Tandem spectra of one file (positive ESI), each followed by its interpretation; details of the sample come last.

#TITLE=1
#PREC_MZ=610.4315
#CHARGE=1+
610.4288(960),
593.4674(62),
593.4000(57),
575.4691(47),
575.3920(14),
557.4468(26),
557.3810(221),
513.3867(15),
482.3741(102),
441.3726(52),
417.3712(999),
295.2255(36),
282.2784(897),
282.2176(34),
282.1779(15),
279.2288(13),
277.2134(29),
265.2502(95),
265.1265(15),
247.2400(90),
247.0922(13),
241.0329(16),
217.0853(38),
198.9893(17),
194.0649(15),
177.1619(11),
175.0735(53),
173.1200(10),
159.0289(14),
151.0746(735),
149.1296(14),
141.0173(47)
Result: The ion is C34H60NO8+. Likely class: Prenol lipids. Elutes at 2.9 min.
Peak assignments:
141.0173 C6H5O4+
151.0746 C9H11O2+
282.2784 C18H36NO+
417.3712 C28H49O2+
441.3726 C30H49O2+
482.3741 C32H50O3+•
557.3810 C34H53O6+ (2 H2O + NH3 lost)
610.4288 precursor

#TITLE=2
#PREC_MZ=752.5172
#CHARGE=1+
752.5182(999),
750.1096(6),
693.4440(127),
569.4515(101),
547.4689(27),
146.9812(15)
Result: Ion C40H76NNaO8P+, likely [M+Na]+ of C40H76NO8P; structure open. Likely class: Glycerophospholipids. Elutes at 5.8 min.
Peak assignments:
146.9812 C2H5NaO4P+
693.4440 C37H67NaO8P+ (C3H9N lost)
752.5182 precursor

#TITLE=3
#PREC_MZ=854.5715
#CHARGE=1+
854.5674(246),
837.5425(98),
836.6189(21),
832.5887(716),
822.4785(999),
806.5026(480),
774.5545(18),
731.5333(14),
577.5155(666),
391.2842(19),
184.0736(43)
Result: Level 3: PI 34:1 | C43H81O13P | [M+NH4]+. Elutes at 5.7 min.
Peak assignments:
577.5155 C37H69O4+
837.5425 C43H82O13P+ (NH3 lost)
854.5674 precursor

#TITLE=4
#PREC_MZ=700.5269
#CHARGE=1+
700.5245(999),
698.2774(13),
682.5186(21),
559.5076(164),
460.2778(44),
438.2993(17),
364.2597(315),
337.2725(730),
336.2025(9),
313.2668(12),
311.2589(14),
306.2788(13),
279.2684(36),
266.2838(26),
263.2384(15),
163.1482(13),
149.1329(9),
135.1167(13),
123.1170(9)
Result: The ion is C39H75NO7P+. Likely class: Glycerophospholipids. Elutes at 6.9 min.
Peak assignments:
279.2684 C19H35O+
337.2725 C21H37O3+
364.2597 C18H39NO4P+
559.5076 C37H67O3+
700.5245 precursor

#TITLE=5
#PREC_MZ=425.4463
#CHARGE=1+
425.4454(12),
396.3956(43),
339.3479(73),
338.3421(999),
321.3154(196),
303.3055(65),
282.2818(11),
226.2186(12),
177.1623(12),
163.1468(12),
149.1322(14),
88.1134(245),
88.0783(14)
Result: The ion is C27H57N2O+. Elutes at 4.6 min.
Peak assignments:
338.3421 C22H44NO+ (C5H13N lost)
425.4454 precursor

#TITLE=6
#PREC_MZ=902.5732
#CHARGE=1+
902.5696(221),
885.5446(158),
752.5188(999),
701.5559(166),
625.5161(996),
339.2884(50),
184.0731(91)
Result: Level 3: PI 38:5 | C47H81O13P | [M+NH4]+. Elutes at 5.3 min.
Peak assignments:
339.2884 C21H39O3+
701.5559 C40H77O9+
885.5446 C47H82O13P+ (NH3 lost)
902.5696 precursor

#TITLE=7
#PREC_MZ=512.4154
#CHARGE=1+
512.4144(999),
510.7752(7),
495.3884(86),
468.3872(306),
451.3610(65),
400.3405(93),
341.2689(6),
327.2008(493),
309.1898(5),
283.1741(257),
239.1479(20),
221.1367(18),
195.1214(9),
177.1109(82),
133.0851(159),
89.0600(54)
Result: Ion C26H58NO8+, likely [M+NH4]+ of C26H54O8; structure open. Likely class: Organooxygen compounds. Elutes at 1.7 min.
Structure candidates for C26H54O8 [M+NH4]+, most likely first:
0.18 Dodecylheptaglycol, CCCCCCCCCCCCOCCOCCOCCOCCOCCOCCOCCO
0.07 CCCCCCCCCCC(C)OCCOCCOCCOCCOCCOCCOCCO (in silico)
0.06 CCCCCCCC(CCCC)OCCOCCOCCOCCOCCOCCOCCO
0.69 not listed
Peak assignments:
89.0600 C4H9O2+
133.0851 C6H13O3+
177.1109 C8H17O4+
239.1479 C10H23O6+
283.1741 C12H27O7+
327.2008 C14H31O8+
400.3405 C23H46NO4+
451.3610 C24H51O7+ (C2H7NO lost)
495.3884 C26H55O8+ (NH3 lost)
512.4144 precursor

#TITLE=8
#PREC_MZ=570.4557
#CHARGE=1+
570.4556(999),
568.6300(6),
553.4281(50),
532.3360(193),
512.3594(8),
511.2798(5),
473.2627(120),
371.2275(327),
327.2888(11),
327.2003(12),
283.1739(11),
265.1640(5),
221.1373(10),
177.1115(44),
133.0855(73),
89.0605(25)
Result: Ion C29H64NO9+, likely [M+NH4]+ of C29H60O9; structure open. Elutes at 2.0 min.
Structure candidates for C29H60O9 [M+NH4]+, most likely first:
0.23 CCCCCCCCCCCC(C)OCCOCCOCCOCCOCCOCCOCCOCCO
0.06 CCCCCCCCCCCCCOCCOCCOCCOCCOCCOCCOCCOCCO
0.03 CCCCCCC(CCCCCC)OCCOCCOCCOCCOCCOCCOCCOCCO (in silico)
0.68 not listed
Peak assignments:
89.0605 C4H9O2+
133.0855 C6H13O3+
177.1115 C8H17O4+
371.2275 C16H35O9+
553.4281 C29H61O9+ (NH3 lost)
570.4556 precursor

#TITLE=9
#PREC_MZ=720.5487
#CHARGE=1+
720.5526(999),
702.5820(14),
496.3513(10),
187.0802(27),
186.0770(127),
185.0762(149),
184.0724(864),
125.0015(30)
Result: Level 3: PC 31:0 | C39H78NO8P | [M+H]+. Elutes at 6.3 min.
Peak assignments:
184.0724 C5H15NO4P+
720.5526 precursor

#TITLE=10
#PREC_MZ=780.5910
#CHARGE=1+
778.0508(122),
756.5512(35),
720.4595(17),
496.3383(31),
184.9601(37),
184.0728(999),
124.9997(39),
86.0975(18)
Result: The ion is C45H83NO7P+. Likely class: Glycerophospholipids. Elutes at 6.1 min.
Peak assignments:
184.0728 C5H15NO4P+

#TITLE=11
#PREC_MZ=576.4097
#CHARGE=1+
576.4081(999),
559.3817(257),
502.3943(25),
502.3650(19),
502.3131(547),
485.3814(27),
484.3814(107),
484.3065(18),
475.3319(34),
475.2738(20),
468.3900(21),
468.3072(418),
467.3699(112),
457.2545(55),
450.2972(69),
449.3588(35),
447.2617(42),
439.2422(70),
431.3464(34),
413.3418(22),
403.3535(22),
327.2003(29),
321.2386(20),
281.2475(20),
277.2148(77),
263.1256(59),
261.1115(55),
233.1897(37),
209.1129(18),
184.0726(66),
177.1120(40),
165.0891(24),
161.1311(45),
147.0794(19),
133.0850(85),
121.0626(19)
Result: Precursor ion composition C29H55N5NaO5+; no structure assigned. Elutes at 1.1 min.
Peak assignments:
165.0891 C8H14NaO2+
184.0726 C10H11NNaO+
233.1897 C16H25O+
484.3814 C23H51N5NaO4+ (C6H4O lost)
559.3817 C29H52N4NaO5+ (NH3 lost)
576.4081 precursor

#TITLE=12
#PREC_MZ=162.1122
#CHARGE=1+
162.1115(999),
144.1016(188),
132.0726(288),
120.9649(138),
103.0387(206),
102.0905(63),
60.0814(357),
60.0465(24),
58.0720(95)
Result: The ion is C7H16NO3+. Elutes at 0.4 min.
Peak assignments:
60.0814 C3H10N+
102.0905 C5H12NO+ (C2H4O2 lost)
103.0387 C4H7O3+ (C3H9N lost)
144.1016 C7H14NO2+ (H2O lost)
162.1115 precursor

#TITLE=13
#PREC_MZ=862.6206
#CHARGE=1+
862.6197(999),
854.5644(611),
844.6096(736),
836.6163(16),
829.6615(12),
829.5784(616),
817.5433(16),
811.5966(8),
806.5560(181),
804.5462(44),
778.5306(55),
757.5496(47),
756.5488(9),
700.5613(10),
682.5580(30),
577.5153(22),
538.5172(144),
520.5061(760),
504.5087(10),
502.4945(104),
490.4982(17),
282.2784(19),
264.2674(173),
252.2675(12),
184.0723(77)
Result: Ion C46H88NO13+, likely [M+H]+ of C46H87NO13; structure open. Likely class: Sphingolipids. Elutes at 5.9 min.
Peak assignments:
184.0723 C9H12O4+•
264.2674 C18H34N+
502.4945 C34H64NO+
520.5061 C34H66NO2+
538.5172 C34H68NO3+
778.5306 C40H76NO13+ (C6H12 lost)
804.5462 C42H78NO13+ (C4H10 lost)
844.6096 C46H86NO12+ (H2O lost)
862.6197 precursor

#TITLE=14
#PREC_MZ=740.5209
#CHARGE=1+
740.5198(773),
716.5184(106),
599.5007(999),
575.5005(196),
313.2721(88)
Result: The ion is C41H75NO8P+. Likely class: Glycerophospholipids. Elutes at 6.5 min.
Peak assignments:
313.2721 C19H37O3+
575.5005 C37H67O4+
599.5007 C39H67O4+
740.5198 precursor

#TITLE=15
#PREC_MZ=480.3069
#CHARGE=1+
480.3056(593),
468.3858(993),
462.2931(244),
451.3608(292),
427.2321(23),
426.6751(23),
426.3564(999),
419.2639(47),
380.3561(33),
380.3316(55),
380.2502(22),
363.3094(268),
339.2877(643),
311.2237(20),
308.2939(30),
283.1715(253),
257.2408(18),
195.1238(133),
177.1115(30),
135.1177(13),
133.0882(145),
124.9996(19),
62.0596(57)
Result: lysophosphatidylethanolamine; LPE 18:1; C23H46NO7P; [M+H]+. Elutes at 1.8 min.
Peak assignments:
62.0596 C2H8NO+
133.0882 C9H11N+•
339.2877 C21H39O3+
480.3056 precursor

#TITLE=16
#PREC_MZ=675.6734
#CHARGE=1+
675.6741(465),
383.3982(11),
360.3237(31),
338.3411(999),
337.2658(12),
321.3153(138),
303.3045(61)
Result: The ion is C44H87N2O2+. Likely class: Fatty Acyls. Elutes at 4.5 min.
Peak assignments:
303.3045 C22H39+
321.3153 C22H41O+
338.3411 C22H44NO+
675.6741 precursor

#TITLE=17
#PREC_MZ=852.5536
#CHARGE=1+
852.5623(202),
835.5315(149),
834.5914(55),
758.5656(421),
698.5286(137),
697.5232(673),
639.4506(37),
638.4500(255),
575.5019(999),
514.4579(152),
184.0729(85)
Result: phosphatidylinositol; PI 34:2; C43H79O13P; [M+NH4]+. Elutes at 5.2 min.
Peak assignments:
575.5019 C37H67O4+
697.5232 C40H73O9+
835.5315 C43H80O13P+ (NH3 lost)
852.5623 precursor

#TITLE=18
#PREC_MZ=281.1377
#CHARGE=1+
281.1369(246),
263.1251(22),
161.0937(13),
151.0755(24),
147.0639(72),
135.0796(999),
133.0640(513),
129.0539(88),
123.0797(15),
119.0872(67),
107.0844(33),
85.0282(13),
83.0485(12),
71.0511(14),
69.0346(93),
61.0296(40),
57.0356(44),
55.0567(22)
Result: The ion is C15H21O5+. Elutes at 0.7 min.
Peak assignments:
129.0539 C6H9O3+
133.0640 C9H9O+
135.0796 C9H11O+
281.1369 precursor

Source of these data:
Species: Homo sapiens
This injection: material: plasma
Project: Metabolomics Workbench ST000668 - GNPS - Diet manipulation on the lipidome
